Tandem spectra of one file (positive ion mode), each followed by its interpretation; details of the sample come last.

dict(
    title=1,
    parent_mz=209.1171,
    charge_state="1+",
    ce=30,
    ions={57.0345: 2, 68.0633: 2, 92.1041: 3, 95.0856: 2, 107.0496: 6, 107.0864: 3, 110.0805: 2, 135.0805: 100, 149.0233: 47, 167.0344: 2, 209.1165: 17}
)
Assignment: Ion formula C12H17O3+; adduct and structure open. May be an in-source fragment. Confidence 0.99. Observed at 2.1 min.
Fragment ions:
  107.0496 C7H7O+
  135.0805 C9H11O+
  209.1165 C12H17O3+ precursor

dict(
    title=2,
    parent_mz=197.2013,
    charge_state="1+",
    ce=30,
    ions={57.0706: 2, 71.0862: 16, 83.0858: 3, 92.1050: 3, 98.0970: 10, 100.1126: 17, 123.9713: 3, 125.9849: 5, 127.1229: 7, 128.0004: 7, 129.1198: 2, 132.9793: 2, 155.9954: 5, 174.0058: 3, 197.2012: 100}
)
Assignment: Ion formula C12H25N2+; adduct and structure open. Confidence 0.99. Observed at 2.1 min.
Fragment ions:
  57.0706 C4H9+
  71.0862 C5H11+
  83.0858 C6H11+
  98.0970 C6H12N+
  100.1126 C6H14N+
  127.1229 C7H15N2+
  197.2012 C12H25N2+ precursor

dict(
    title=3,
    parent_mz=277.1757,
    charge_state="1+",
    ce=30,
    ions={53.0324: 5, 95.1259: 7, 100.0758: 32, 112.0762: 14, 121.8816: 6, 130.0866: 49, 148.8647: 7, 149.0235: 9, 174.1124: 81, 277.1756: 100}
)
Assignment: Tentative composition C12H25N2O5+. Confidence 0.81. Observed at 2.1 min.
Fragment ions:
  100.0758 C5H10NO+
  112.0762 C6H10NO+
  130.0866 C6H12NO2+
  149.0235 C8H5O3+
  174.1124 C8H16NO3+
  277.1756 C12H25N2O5+ precursor

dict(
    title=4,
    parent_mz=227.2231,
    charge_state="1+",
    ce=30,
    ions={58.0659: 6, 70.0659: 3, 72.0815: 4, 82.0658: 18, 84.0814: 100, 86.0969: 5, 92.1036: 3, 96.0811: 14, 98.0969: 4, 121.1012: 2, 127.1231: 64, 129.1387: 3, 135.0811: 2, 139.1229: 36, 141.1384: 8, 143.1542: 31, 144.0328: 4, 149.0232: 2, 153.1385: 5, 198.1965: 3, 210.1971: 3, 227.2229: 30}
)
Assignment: Likely formula C12H26N4 ([M+H]+, ion C12H27N4+). Confidence 0.99. Observed at 2.1 min.
Fragment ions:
  58.0659 C3H8N+
  82.0658 C5H8N+
  84.0814 C5H10N+
  86.0969 C5H12N+
  96.0811 C6H10N+
  127.1231 C7H15N2+
  139.1229 C8H15N2+
  141.1384 C8H17N2+
  143.1542 C8H19N2+
  153.1385 C9H17N2+
  227.2229 C12H27N4+ precursor
Structure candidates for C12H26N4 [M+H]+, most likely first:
  1,5,9,13-tetrazacyclohexadec-13-ene, C1=NCCCNCCCNCCCNCC1 28%
  2-[4-(1,3-diazinan-2-yl)butyl]-1,3-diazinane, C1CNC(CCCCC2NCCCN2)NC1 6%
  1,4,8,11-tetrazabicyclo[6.6.2]hexadecane, C1CNCCN2CCCNCCN(C1)CC2 5%
  1-[4-(1,3-diazinan-2-yl)butyl]-1,3-diazinane, C1CNC(CCCCN2CCCNC2)NC1 3%
  other 58%

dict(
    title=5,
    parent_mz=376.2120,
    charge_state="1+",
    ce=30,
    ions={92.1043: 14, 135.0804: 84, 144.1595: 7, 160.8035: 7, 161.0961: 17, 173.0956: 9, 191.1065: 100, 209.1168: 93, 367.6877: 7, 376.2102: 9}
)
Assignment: Ion formula C21H30NO5+; adduct and structure open. Another ion of the same compound would help confirm this. Confidence 0.98. Observed at 2.1 min.
Fragment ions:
  135.0804 C9H11O+
  161.0961 C11H13O+
  191.1065 C12H15O2+
  376.2102 C21H30NO5+ precursor

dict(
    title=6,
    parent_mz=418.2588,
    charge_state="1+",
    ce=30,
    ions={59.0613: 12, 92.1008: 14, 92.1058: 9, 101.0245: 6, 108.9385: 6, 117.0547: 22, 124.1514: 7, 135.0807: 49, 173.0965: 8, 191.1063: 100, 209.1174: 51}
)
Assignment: Likely formula C24H32O5 ([M+NH4]+, ion C24H36NO5+). Likely class: Benzene and substituted derivatives. Confidence 0.98. Observed at 2.1 min.
Fragment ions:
  101.0245 C4H5O3+
  117.0547 C5H9O3+
  135.0807 C9H11O+
  173.0965 C12H13O+
  191.1063 C12H15O2+
  209.1174 C12H17O3+
Structure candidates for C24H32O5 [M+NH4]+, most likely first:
  CCCOCC(O)COc1ccc(C(C)(C)c2ccc(OCC3CO3)cc2)cc1 27%
  CC(C)OCC(O)COc1ccc(C(C)(C)c2ccc(OCC3CO3)cc2)cc1 (in silico) 16%
  other 57%

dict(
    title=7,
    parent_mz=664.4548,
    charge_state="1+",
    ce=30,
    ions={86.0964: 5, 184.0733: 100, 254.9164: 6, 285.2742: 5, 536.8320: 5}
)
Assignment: Ion formula C34H67NO9P+; adduct and structure open. Likely class: Glycerophospholipids. Confidence 0.90. Observed at 2.1 min.
Fragment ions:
  86.0964 C5H12N+
  184.0733 C5H15NO4P+
Structure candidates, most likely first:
  COCCCCCCCCCCCC(=O)OCC(COP(=O)([O-])OCC[N+](C)(C)C)OC(=O)CCCCCCCCCCCOC as [M+H-H2O]+ 12%
  CCCCCCCCCCCCCCCC(=O)OCCC(COP(=O)(O)OCC[N+](C)(C)C)OC(=O)CCCCCCCC=O as [M]+ 6%
  other 82%

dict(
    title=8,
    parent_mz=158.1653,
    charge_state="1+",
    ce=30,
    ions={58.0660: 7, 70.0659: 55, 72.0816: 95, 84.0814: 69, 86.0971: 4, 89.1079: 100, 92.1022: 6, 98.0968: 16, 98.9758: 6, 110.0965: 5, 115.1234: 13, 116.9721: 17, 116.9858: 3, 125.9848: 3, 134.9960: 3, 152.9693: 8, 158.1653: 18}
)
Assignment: Likely formula C8H19N3 ([M+H]+, ion C8H20N3+). Likely class: Organonitrogen compounds. Confidence 0.95. Observed at 2.1 min.
Fragment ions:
  58.0660 C3H8N+
  70.0659 C4H8N+
  72.0816 C4H10N+
  84.0814 C5H10N+
  89.1079 C4H13N2+
  98.0968 C6H12N+
  115.1234 C6H15N2+
  158.1653 C8H20N3+ precursor
Structure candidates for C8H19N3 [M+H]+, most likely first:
  NCC=CCNCCCCN (in silico) 15%
  CNCCCNCC=CCN (in silico) 3%
  other 82%

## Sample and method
Species: Homo sapiens
Instrument: Thermo Q Exactive Orbitrap
This injection: extract: MeOH:MeCN:H2O (5:3:2); material: cultured CD34+-derived reticulocytes; method: lipidomics, positive mode
Title: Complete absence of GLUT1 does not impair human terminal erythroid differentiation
